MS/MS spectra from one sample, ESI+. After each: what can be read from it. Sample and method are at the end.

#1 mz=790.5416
strong (>30%): 649.520 [C43H69O4+] 650.527 [C39H73NO4P+] 184.074 [C5H15NO4P+]
medium (5-30%): 651.527 787.517 646.491 387.292 [C25H39O3+] 120.966 164.008 263.236 [C18H31O+] 356.296 [C24H38NO+] 645.486 788.513 306.280 [C20H36NO+]
ID: Composition C45H77NO8P+; not identified further. Confidence 0.99. RT 10.6 min.

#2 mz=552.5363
strong (>30%): 250.254 [C17H32N+] 550.629
medium (5-30%): 268.264 [C17H34NO+] 251.257 264.268 [C18H34N+] 238.253 [C16H32N+] 534.525 [C35H68NO2+ (loss of H2O)]
weak (<5%): 269.268 239.255 252.265 265.270 549.335 535.535 236.243
ID: Ion C35H70NO3+, likely [M+H]+ of C35H69NO3; structure open. Class: Sphingolipids. Confidence 1.00. RT 11.7 min.

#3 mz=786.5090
strong (>30%): 786.514 [C45H73NO8P+ precursor] 649.522 [C43H69O4+] 645.488 [C43H65O4+] 184.073 [C5H15NO4P+] 164.007 743.465 [C43H68O8P+ (loss of C2H5N)] 646.493
medium (5-30%): 650.526 120.966 623.508 744.471 339.291 [C21H39O3+] 624.503 647.495
ID: Formula only (level 4): ion C45H73NO8P+; adduct uncertain. RT 10.6 min.

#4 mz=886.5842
strong (>30%): 583.509 [C39H67O3+] 279.270 [C19H35O+] 584.511
medium (5-30%): 188.090 [C8H14NO4+] 562.295 [C23H49NO12P+] 802.541 361.276 [C23H37O3+] 220.037 [C7H11NO5P+] 280.274 886.583 [C47H85NO12P+ precursor] 203.178 [C15H23+] 189.095 184.073 [C5H15NO4P+] 264.267 [C18H34N+]
ID: Ion C47H85NO12P+, likely [M+H]+ of C47H84NO12P; structure open. Confidence 0.92. RT 10.8 min.
Chance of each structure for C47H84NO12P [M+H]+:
CCCCCC=CCC=CCC=CCC=CCCCC(=O)OC(COC=CCCCCCCCCCCCCCC)COP(=O)(O)OCCNCC1(O)OCC(O)C(O)C1O, p=0.51
not listed, p=0.49

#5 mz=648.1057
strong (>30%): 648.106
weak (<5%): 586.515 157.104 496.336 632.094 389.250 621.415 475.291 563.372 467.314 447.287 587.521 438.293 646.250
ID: Not annotated. RT 11.4 min.

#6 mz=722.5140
strong (>30%): 359.258 [C23H35O3+]
medium (5-30%): 360.261 364.263 361.273 [C23H37O3+] 279.268 [C19H35O+] 581.494 [C39H65O3+] 266.286 [C18H36N+] 119.086 [C9H11+] 145.103 131.085 [C10H11+] 582.499 [C35H69NO3P+] 147.116 [C11H15+] 105.070 [C8H9+] 201.163 [C15H21+]
ID: Ion C41H73NO7P+, likely [M+H]+ of C41H72NO7P; structure open. Class: Glycerophospholipids. Confidence 0.99. RT 11.1 min.

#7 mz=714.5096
strong (>30%): 573.490 [C37H65O4+] 574.492
medium (5-30%): 711.432 575.498 184.075 712.433
weak (<5%): 675.440 337.273 [C21H37O3+] 219.210 [C16H27+] 237.221 263.238 311.262 306.283 121.102
ID: Composition C39H73NO8P+; not identified further. Class: Glycerophospholipids. Confidence 1.00. RT 10.5 min.

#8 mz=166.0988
strong (>30%): 124.087 [C6H10N3+ (loss of C2H2O)] 148.086 [C8H10N3+ (loss of H2O)]
medium (5-30%): 83.059 [C4H7N2+ (loss of C4H5NO)] 109.075 [C6H9N2+ (loss of C2H3NO)] 125.082 123.089 147.092 107.061 [C6H7N2+ (loss of C2H5NO)] 106.065 [C7H8N+ (loss of CH4N2O)] 149.088 166.097 [C8H12N3O+ precursor] 122.070 164.117 110.075
ID: Ion C8H12N3O+, likely [M+H]+ of C8H11N3O; structure open. Confidence 0.92. RT 13.1 min.

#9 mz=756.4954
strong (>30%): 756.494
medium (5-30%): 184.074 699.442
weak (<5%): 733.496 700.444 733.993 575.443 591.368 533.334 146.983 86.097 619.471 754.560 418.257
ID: No annotation. RT 10.3 min.

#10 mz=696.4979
strong (>30%): 361.274 [C23H37O3+] 184.074 [C5H15NO4P+]
medium (5-30%): 362.278 336.231 335.260 [C21H35O3+] 555.477 [C37H63O3+] 203.180 [C15H23+] 238.256 251.238 [C17H31O+] 264.268 [C18H34N+] 121.104 119.087 95.084 135.118 [C10H15+]
ID: Composition C39H71NO7P+; not identified further. Class: Glycerophospholipids. Confidence 0.94. RT 10.4 min.

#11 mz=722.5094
strong (>30%): 359.258 [C23H35O3+]
medium (5-30%): 364.262 360.262 581.494 279.269 266.285 [C18H36N+] 201.165 [C15H21+] 131.085 [C10H11+] 133.102 [C10H13+] 361.270 129.055 [C6H9O3+] 119.084 [C9H11+] 145.102 [C11H13+] 164.007
ID: C41H72NO7P, [M+H]+: PE O-36:6 or an isomer (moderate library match). Compound class: ether phosphatidylethanolamine. RT 13.1 min.

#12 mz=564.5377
strong (>30%): 262.253 [C18H32N+]
medium (5-30%): 263.256 264.269 [C18H34N+] 280.264 [C18H34NO+] 250.255 [C17H32N+]
weak (<5%): 561.329 546.524 [C36H68NO2+ (loss of H2O)] 282.277 562.331 265.274 251.259
ID: Ion C36H70NO3+, likely [M+H]+ of C36H69NO3; structure open. Class: Sphingolipids. Confidence 0.99. RT 11.5 min.

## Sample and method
Source given for the study: food metagenome
Mass spectrometer: maXis
Sample: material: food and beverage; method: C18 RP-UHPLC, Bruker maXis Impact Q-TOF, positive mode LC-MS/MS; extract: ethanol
Title: Global Foodomics dataset 3500
